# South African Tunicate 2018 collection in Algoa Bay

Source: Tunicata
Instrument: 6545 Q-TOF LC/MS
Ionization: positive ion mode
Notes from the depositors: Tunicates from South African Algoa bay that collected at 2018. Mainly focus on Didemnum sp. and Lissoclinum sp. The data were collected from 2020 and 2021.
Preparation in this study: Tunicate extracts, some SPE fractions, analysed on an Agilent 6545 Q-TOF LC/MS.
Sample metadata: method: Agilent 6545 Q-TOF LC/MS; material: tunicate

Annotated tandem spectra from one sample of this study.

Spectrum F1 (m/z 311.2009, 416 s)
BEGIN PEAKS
69.0695: I = 3
84.0888: I = 3
119.0850: I = 17 "C9H11+"
121.0643: I = 9 "C8H9O+"
133.0999: I = 9
134.1039: I = 4
135.1165: I = 65 "C10H15+"
136.1199: I = 9
146.1065: I = 4
147.0795: I = 6 "C10H11O+"
147.1158: I = 10 "C11H15+"
156.0925: I = 11 "C12H12+•"
157.1117: I = 3
161.1324: I = 26 "C12H17+"
162.1393: I = 3
165.1277: I = 4
171.1165: I = 14 "C13H15+"
174.1031: I = 4
189.1273: I = 100 "C13H17O+"
190.1301: I = 22
221.1319: I = 3
311.2005: I = 58 "precursor"
END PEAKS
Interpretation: The ion is C21H27O2+.

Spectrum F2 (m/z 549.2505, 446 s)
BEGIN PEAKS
391.1905: I = 43
392.1991: I = 58
405.2079: I = 39
406.2136: I = 46
407.2175: I = 30
421.2357: I = 38
433.2018: I = 100 "C28H25N4O+"
434.2066: I = 39
445.2026: I = 55 "C29H25N4O+"
446.2030: I = 35
447.2178: I = 73 "C29H27N4O+"
448.2257: I = 99 "C31H30NO2+"
449.2291: I = 40
460.2278: I = 30 "C32H30NO2+"
461.2335: I = 54 "C30H29N4O+"
462.2386: I = 29
473.1970: I = 64 "C30H25N4O2+"
475.2095: I = 30
488.2181: I = 44 "C31H28N4O2+•"
489.2234: I = 37
503.2471: I = 33
504.2524: I = 31 "C32H32N4O2+•"
END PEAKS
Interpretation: C33H33N4O4+; most likely C33H32N4O4 as [M+H]+. No structure assigned. Likely class: Tetrapyrroles and derivatives.
Structure candidates for C33H32N4O4 [M+H]+, most likely first: C=Cc1c(C)c2cc3nc4c5c6[nH]c(cc7nc(cc1[nH]2)C(C)=C7CC)c(C)c6C(=O)OC5(O)C(=O)CCC4C3C: 0.15; not listed: 0.85

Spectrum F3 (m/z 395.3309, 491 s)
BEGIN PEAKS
55.0550: I = 8 "C4H7+"
57.0698: I = 45 "C4H9+"
67.0544: I = 9 "C5H7+"
69.0699: I = 100 "C5H9+"
81.0698: I = 11 "C6H9+"
83.0859: I = 10 "C6H11+"
109.1014: I = 13 "C8H13+"
113.0583: I = 6
125.1328: I = 18 "C9H17+"
133.1017: I = 8 "C10H13+"
171.1170: I = 6 "C13H15+"
228.0553: I = 6
237.1623: I = 7
253.1931: I = 8
268.1674: I = 16
269.1901: I = 8 "C19H25O+"
269.2252: I = 7 "C20H29+"
293.2238: I = 7
297.2388: I = 8
311.2357: I = 6 "C22H31O+"
338.2483: I = 7
339.2514: I = 12
END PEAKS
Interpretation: Best ion formula, uncertain: C28H43O+.

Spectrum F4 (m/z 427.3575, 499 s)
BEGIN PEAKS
55.0544: I = 45 "C4H7+"
57.0694: I = 14 "C4H9+"
69.0698: I = 29 "C5H9+"
77.0381: I = 24 "C6H5+"
79.0540: I = 28 "C6H7+"
81.0686: I = 12
93.0699: I = 15 "C7H9+"
95.0857: I = 24 "C7H11+"
97.0642: I = 21 "C6H9O+"
103.0534: I = 26 "C8H7+"
107.0853: I = 16 "C8H11+"
119.0849: I = 29 "C9H11+"
128.0612: I = 15 "C10H8+•"
130.0773: I = 23 "C10H10+•"
143.0845: I = 18 "C11H11+"
145.1013: I = 38 "C11H13+"
146.1034: I = 19
158.0715: I = 22 "C11H10O+•"
168.0923: I = 20 "C13H12+•"
172.0749: I = 12
173.0959: I = 100 "C12H13O+"
314.2060: I = 12
END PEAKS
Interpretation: C29H47O2+; most likely C29H46O2 as [M+H]+. No structure assigned.
Structure candidates for C29H46O2 [M+H]+, most likely first: Stigmast-4-ene-3,6-dione, CCC(CCC(C)C1CCC2C3CC(=O)C4=CC(=O)CCC4(C)C3CCC12C)C(C)C: 0.17; Stigmast-5-ene-3,7-dione, CCC(CCC(C)C1CCC2C3C(=O)C=C4CC(=O)CCC4(C)C3CCC12C)C(C)C: 0.03; not listed: 0.80

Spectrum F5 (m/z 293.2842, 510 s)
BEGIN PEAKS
55.0547: I = 12 "C4H7+"
57.0326: I = 16 "C3H5O+"
57.0697: I = 36 "C4H9+"
67.0545: I = 18 "C5H7+"
69.0700: I = 11 "C5H9+"
71.0495: I = 11 "C4H7O+"
71.0854: I = 78 "C5H11+"
81.0695: I = 40 "C6H9+"
85.1014: I = 23 "C6H13+"
93.0697: I = 11 "C7H9+"
95.0845: I = 34 "C7H11+"
99.0805: I = 18 "C6H11O+"
109.1011: I = 20 "C8H13+"
127.1123: I = 15 "C8H15O+"
135.1154: I = 12
139.1124: I = 9 "C9H15O+"
141.1267: I = 9 "C9H17O+"
149.1324: I = 16 "C11H17+"
209.1910: I = 12 "C14H25O+"
223.2052: I = 43 "C15H27O+"
275.2724: I = 10 "C20H35+"
293.2841: I = 100 "precursor"
END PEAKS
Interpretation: The ion is C20H37O+.
